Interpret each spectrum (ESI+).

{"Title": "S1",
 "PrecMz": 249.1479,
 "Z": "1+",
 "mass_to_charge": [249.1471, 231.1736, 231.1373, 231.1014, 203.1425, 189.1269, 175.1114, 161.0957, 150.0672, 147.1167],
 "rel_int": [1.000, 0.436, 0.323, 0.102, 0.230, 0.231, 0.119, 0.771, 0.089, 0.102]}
C15H21O3+; most likely C15H20O3 as [M+H]+. No structure assigned. Class: Prenol lipids. Estimated probability 0.94. It comes off at 15.1 min.

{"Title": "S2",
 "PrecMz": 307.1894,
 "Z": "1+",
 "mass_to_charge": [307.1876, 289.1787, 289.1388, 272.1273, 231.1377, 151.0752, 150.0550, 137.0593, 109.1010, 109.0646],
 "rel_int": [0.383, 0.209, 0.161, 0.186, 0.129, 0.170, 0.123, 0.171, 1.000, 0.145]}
Ion formula C18H27O4+; adduct and structure open. Estimated probability 0.97. It comes off at 15.2 min.

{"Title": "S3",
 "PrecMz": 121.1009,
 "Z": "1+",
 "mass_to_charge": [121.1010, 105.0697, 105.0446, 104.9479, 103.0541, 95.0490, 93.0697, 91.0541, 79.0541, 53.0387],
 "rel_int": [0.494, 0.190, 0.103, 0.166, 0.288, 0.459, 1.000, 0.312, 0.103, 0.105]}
Ion formula C9H13+; adduct and structure open. Estimated probability 1.00. It comes off at 15.1 min.
Candidates for C9H14O [M+H-H2O]+, with the chance of each: 2-methylocta-3,5,7-trien-2-ol, C=CC=CC=CC(C)(C)O, p=13% | nona-3,5,7-trien-2-ol, CC=CC=CC=CC(C)O, p=9% | 2,6-dimethylhept-5-en-3-yn-2-ol, CC(C)=CC#CC(C)(C)O, p=4% | other, p=74%

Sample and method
MS platform: Q Exactive HF
Material: river surface water
Extract: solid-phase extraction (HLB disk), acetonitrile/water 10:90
Setting: river, Luxembourg monitoring
Method: LC-HRMS Q Exactive HF, positive mode
Dataset: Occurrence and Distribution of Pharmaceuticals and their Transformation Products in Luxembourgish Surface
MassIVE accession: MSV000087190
